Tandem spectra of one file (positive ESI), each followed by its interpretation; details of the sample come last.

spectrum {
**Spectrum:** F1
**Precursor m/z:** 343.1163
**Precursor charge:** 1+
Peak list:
[313.069, 100.0%] C17H13O6+ (loss of C2H6);[343.116, 59.4%] C19H19O6+ precursor;[299.090, 26.5%] C17H15O5+ (loss of C2H4O);[327.085, 25.3%] C18H15O6+ (loss of CH4)
[297.074, 24.4%] C17H13O5+ (loss of C2H6O);[282.087, 23.4%];[314.073, 18.6%];[328.091, 16.7%]
[285.073, 14.7%] C16H13O5+ (loss of C3H6O);[309.073, 13.7%] C18H13O5+ (loss of CH6O);[310.080, 11.3%];[281.079, 10.4%] C17H13O4+ (loss of C2H6O2)
[311.089, 10.1%] C18H15O5+ (loss of CH4O);[253.083, 5.6%] C16H13O3+ (loss of C3H6O3)
}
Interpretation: Scutellarein tetramethyl ether, COc1ccc(-c2cc(=O)c3c(OC)c(OC)c(OC)cc3o2)cc1 or a close isomer (C19H18O6, [M+H]+). Likely class: Flavonoids. tR 5.8 min.
Possible structures for C19H18O6 [M+H]+ (probability): 40% Scutellarein tetramethyl ether, COc1ccc(-c2cc(=O)c3c(OC)c(OC)c(OC)cc3o2)cc1; 3% 2-(4-hydroxy-3-methylphenyl)-5,6,7-trimethoxychromen-4-one, COc1cc2oc(-c3ccc(O)c(C)c3)cc(=O)c2c(OC)c1OC; 57% not listed

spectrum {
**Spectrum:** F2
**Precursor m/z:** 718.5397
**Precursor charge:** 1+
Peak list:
[577.518, 100.0%] C37H69O4+;[578.524, 39.1%];[184.070, 14.0%];[579.528, 10.0%]
[239.235, 8.1%] C16H31O+;[109.098, 4.9%];[308.297, 4.4%] C20H38NO+;[265.248, 4.2%]
[135.115, 3.7%]
}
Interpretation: The ion is C39H77NO8P+. Likely class: Glycerophospholipids. tR 8.0 min.

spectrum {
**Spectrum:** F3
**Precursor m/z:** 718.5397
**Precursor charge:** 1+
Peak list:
[577.519, 100.0%] C37H69O4+;[578.523, 45.2%];[184.072, 26.5%] C5H15NO4P+;[579.527, 8.2%]
[265.256, 5.8%];[95.083, 5.6%];[313.269, 4.3%];[239.235, 4.1%] C16H31O+
[308.293, 4.0%];[109.099, 3.8%];[339.285, 3.6%];[282.279, 3.2%]
[185.075, 2.9%];[247.239, 2.6%]
}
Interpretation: The ion is C39H77NO8P+. Likely class: Glycerophospholipids. tR 8.5 min.

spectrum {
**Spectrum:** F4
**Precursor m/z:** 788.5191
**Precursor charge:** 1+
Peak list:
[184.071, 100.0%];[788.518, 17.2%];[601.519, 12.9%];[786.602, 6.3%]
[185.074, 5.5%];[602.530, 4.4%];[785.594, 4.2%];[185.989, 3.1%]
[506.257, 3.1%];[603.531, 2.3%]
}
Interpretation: The ion is C43H76NNaO8P+. Likely class: Glycerophospholipids. This ion alone may not settle the call. tR 9.4 min.

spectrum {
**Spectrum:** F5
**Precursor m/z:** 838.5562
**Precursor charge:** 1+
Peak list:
[653.549, 100.0%];[654.554, 48.8%];[655.561, 14.2%];[780.560, 9.5%]
[781.556, 7.8%];[341.304, 6.9%] C21H41O3+;[577.515, 6.8%];[184.071, 5.7%]
[651.535, 4.9%];[109.101, 4.8%] C8H13+;[603.534, 4.7%] C39H71O4+;[578.520, 4.7%]
[267.261, 4.1%];[354.299, 3.8%]
}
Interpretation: Ion C46H81NO10P+, likely [M+H]+ of C46H80NO10P; structure open. Likely class: Glycerophospholipids. tR 9.7 min.

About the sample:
Source given for the study: food metagenome
Instrument: maXis
This injection: extract: ethanol-water (9:1); method: C18 reverse phase UHPLC, ESI positive, Bruker maXis impact HD; food category: beverage_nonalcoholic; material: beverage; setting: liquid
Study: GFOP - Food - Beverage - Data set 1
Accession: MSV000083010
